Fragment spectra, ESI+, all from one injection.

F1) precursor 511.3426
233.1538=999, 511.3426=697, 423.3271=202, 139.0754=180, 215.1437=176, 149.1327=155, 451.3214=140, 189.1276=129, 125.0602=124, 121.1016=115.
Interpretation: Composition C32H47O5+; not identified further. Retention 318 s.
Peak assignments: m/z 125.0602 C7H9O2+; m/z 139.0754 C8H11O2+; m/z 149.1327 C11H17+; m/z 189.1276 C13H17O+; m/z 215.1437 C15H19O+; m/z 233.1538 C15H21O2+; m/z 423.3271 C29H43O2+; m/z 451.3214 C30H43O3+; m/z 511.3426 precursor

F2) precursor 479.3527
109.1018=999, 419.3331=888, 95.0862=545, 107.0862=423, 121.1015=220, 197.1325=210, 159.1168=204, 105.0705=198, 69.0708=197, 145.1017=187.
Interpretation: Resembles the [M+H]+ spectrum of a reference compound (C=C(C)C1CCC2(COC(C)=O)CCC3(C)C(CCC4C5(C)CCC(=O)C(C)(C)C5CCC43C)C12, m/z 483.3833); the precursor differs by -H4. Formula C32H46O3, [M+H]+. The formula is firmer than the structure. Retention 324 s.
Peak assignments: m/z 69.0708 C5H9+; m/z 95.0862 C7H11+; m/z 105.0705 C8H9+; m/z 107.0862 C8H11+; m/z 109.1018 C8H13+; m/z 145.1017 C11H13+; m/z 159.1168 C12H15+; m/z 197.1325 C15H17+; m/z 419.3331 C30H43O+

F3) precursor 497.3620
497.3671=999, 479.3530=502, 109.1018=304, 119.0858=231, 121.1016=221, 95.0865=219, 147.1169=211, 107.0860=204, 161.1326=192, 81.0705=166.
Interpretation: Composition C32H49O4+; not identified further. Likely class: Prenol lipids. Retention 343 s.
Peak assignments: m/z 81.0705 C6H9+; m/z 95.0865 C7H11+; m/z 107.0860 C8H11+; m/z 109.1018 C8H13+; m/z 119.0858 C9H11+; m/z 147.1169 C11H15+; m/z 161.1326 C12H17+; m/z 479.3530 C32H47O3+; m/z 497.3671 precursor

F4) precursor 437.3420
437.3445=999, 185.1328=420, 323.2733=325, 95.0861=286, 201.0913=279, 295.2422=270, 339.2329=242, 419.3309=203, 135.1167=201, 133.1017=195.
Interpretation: Composition C30H45O2+; not identified further. Retention 358 s.
Peak assignments: m/z 95.0861 C7H11+; m/z 135.1167 C10H15+; m/z 185.1328 C14H17+; m/z 201.0913 C13H13O2+; m/z 339.2329 C23H31O2+; m/z 437.3445 precursor

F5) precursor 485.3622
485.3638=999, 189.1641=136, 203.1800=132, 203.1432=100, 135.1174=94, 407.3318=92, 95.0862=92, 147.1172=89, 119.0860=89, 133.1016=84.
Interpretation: Composition C31H49O4+; not identified further. Retention 364 s.
Peak assignments: m/z 95.0862 C7H11+; m/z 119.0860 C9H11+; m/z 135.1174 C10H15+; m/z 147.1172 C11H15+; m/z 189.1641 C14H21+; m/z 203.1432 C14H19O+; m/z 203.1800 C15H23+; m/z 407.3318 C29H43O+; m/z 485.3638 precursor

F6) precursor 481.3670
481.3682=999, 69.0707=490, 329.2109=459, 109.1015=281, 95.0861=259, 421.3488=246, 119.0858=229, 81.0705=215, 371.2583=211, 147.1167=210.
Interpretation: Composition C32H49O3+; not identified further. This ion alone may not settle the call. Retention 366 s.
Peak assignments: m/z 69.0707 C5H9+; m/z 81.0705 C6H9+; m/z 95.0861 C7H11+; m/z 109.1015 C8H13+; m/z 119.0858 C9H11+; m/z 147.1167 C11H15+; m/z 421.3488 C30H45O+; m/z 481.3682 precursor

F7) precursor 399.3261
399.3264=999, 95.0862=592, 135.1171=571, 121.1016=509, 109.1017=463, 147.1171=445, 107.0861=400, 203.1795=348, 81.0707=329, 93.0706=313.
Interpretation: Level 3: related to the [M+H-2H2O]+ ion of Obeticholic acid, CCC1C(O)C2C3CCC(C(C)CCC(=O)O)C3(C)CCC2C2(C)CCC(O)CC12, with +CH2 (+14.0157 Da). Ion formula C27H43O2+. Likely change: one more CH2 (methylated form or homolog). Retention 378 s.
Peak assignments: m/z 81.0707 C6H9+; m/z 93.0706 C7H9+; m/z 95.0862 C7H11+; m/z 107.0861 C8H11+; m/z 109.1017 C8H13+; m/z 135.1171 C10H15+; m/z 147.1171 C11H15+; m/z 203.1795 C15H23+; m/z 399.3264 precursor

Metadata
Species: Ficus racemosa
Instrument: Q Exactive
Extract: ethyl acetate (100%)
Material: leaves
Method: Q Exactive, reverse phase C18, ESI positive
Project: sdiv ecometabolomics toydataset
Keywords: ecometabolomics
